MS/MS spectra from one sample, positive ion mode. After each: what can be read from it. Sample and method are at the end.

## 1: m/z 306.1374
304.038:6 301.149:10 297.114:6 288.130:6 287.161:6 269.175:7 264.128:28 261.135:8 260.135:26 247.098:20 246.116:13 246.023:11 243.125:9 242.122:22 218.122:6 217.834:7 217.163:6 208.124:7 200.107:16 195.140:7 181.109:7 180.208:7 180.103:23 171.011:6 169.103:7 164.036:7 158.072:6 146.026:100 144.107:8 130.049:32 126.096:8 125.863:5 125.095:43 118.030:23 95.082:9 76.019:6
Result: The ion is C13H24NO5S+. Class: Carboxylic acids and derivatives. Eluted at 3.1 min.
Fragment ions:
  247.098 C11H19O4S+ loss of C2H5NO
  180.103 C7H18NO2S+ loss of C6H6O3
  169.103 C10H17S+ loss of C3H7NO5
  164.036 C5H10NO3S+ loss of C8H14O2
  146.026 C5H8NO2S+ loss of C8H16O3
  130.049 C5H8NO3+ loss of C8H16O2S
  125.095 C8H13O+ loss of C5H11NO4S

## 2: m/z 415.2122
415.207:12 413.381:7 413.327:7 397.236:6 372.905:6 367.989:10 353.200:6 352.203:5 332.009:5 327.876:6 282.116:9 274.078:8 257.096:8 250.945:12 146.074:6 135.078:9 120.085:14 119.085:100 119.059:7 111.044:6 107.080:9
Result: The ion is C24H31O6+. Eluted at 4.0 min.
Fragment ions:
  415.207 precursor
  119.085 C9H11+
  111.044 C6H7O2+
Candidates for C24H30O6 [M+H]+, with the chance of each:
  13% Austinoneol, C=C1C2(C)CC3=C(C)C4(C=CC(=O)OC4(C)C)CCC3(C)C1(C(=O)OC)C(=O)C2O
  87% something else

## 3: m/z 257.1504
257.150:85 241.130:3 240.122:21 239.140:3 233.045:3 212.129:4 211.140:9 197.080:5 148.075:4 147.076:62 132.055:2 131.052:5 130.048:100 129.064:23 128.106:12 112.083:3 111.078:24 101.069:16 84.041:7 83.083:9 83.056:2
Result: C12H20N2O4, [M+H]+, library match (level 2). SMILES CCCCC=CC(=O)NC(CCC(N)=O)C(=O)O. Eluted at 2.5 min.
Fragment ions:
  257.150 precursor
  240.122 C12H18NO4+ loss of NH3
  148.075 C9H10NO+ loss of C3H11NO3
  147.076 C5H11N2O3+ loss of C7H10O
  128.106 C7H14NO+ loss of C5H7NO3

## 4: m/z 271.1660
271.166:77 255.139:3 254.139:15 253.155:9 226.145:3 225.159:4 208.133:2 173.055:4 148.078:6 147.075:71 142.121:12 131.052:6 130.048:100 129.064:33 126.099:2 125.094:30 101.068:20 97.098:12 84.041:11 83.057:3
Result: [M+H]+ of FA 8:1 amide of glutamine, C13H22N2O4; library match, given at the level the spectrum supports. Class: N-acyl amide. Eluted at 2.8 min.
Fragment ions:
  271.166 precursor
  225.159 C12H21N2O2+ loss of CH2O2
  208.133 C12H18NO2+ loss of CH5NO2
  147.075 C5H11N2O3+ loss of C8H12O
  142.121 C8H16NO+ loss of C5H7NO3
  130.048 C5H8NO3+ loss of C8H15NO
  129.064 C5H9N2O2+ loss of C8H14O2
  125.094 C8H13O+ loss of C5H10N2O3

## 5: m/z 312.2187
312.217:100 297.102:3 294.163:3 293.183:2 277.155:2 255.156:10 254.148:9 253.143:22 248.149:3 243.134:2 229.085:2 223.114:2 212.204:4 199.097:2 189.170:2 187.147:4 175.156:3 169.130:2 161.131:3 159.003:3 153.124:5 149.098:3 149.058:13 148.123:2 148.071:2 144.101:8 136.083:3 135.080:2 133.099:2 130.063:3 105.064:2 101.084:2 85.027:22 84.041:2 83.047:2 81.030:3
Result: Level 3: CAR 10:2 | C17H29NO4 | [M+H]+. Eluted at 3.3 min.
Fragment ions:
  312.217 precursor
  255.156 C14H23O4+ loss of C3H7N
  253.143 C14H21O4+ loss of C3H9N
  187.147 C14H19+ loss of C3H11NO4
  161.131 C12H17+ loss of C5H13NO4
  149.058 C9H9O2+ loss of C8H21NO2
  144.101 C7H14NO2+ loss of C10H16O2
  135.080 C9H11O+ loss of C8H19NO3
  85.027 C4H5O2+

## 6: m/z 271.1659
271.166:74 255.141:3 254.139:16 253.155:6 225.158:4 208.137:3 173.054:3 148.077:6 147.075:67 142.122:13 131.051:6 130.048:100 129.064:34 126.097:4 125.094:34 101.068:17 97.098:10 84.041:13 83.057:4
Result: FA 8:1 amide of glutamine, C13H22N2O4, [M+H]+ (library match). (N-acyl amide). Eluted at 2.8 min.
Fragment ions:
  271.166 precursor
  225.158 C12H21N2O2+ loss of CH2O2
  147.075 C5H11N2O3+ loss of C8H12O
  142.122 C8H16NO+ loss of C5H7NO3
  130.048 C5H8NO3+ loss of C8H15NO
  129.064 C5H9N2O2+ loss of C8H14O2
  125.094 C8H13O+ loss of C5H10N2O3

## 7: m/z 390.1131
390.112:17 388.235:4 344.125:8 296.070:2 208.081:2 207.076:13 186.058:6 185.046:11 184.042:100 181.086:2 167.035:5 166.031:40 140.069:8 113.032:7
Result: Tentative: cefprozil (C18H19N3O5S, [M+H]+), CC=CC1=C(C(=O)O)N2C(=O)C(NC(=O)C(N)c3ccc(O)cc3)C2SC1, or a close isomer. Belongs to Lactams. Eluted at 2.6 min.
Fragment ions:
  390.112 precursor
  296.070 C17H14NO2S+ loss of CH6N2O3
  184.042 C8H10NO2S+
  166.031 C8H8NOS+
  140.069 C7H10NO2+

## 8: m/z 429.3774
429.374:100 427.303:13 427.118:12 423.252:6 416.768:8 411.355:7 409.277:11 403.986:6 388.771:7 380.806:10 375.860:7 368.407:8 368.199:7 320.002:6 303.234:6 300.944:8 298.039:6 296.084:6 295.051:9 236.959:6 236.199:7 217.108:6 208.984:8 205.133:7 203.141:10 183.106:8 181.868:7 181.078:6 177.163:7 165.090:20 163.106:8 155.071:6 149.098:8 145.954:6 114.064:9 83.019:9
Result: Not annotated. Eluted at 7.0 min.

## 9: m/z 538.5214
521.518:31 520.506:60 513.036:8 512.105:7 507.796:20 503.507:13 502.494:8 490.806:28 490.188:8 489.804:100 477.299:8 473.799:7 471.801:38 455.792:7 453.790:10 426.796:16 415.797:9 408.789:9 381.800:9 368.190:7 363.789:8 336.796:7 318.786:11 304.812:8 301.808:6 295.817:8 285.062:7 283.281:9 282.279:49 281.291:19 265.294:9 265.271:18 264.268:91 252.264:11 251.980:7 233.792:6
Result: Lipid: Cer 18:1;O2/16:0 (C34H67NO3, [M+H]+). Eluted at 7.3 min.
Fragment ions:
  520.506 C34H66NO2+ loss of H2O
  502.494 C34H64NO+ loss of 2 H2O
  264.268 C18H34N+

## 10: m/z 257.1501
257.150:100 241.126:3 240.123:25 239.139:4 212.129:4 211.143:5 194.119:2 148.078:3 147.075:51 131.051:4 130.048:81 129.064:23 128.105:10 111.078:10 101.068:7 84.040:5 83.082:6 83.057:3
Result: C12H20N2O4, [M+H]+, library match (level 2). SMILES CCCCC=CC(=O)NC(CCC(N)=O)C(=O)O. Eluted at 2.6 min.
Fragment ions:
  257.150 precursor
  211.143 C11H19N2O2+ loss of CH2O2
  147.075 C5H11N2O3+ loss of C7H10O
  130.048 C5H8NO3+ loss of C7H13NO
  129.064 C5H9N2O2+ loss of C7H12O2

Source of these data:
Organism: Homo sapiens
Instrument: maXis
Study design: Pilot drug metabolism study in healthy human volunteers who received drugs used for CYP phenotype measurement. Urine, fecal and skin samples were collected and analysed by LC-MS, with blood samples at timed points after dosing.
Run details: material: urine; clinical group: healthy
Project: DrugMetabolism
Tags: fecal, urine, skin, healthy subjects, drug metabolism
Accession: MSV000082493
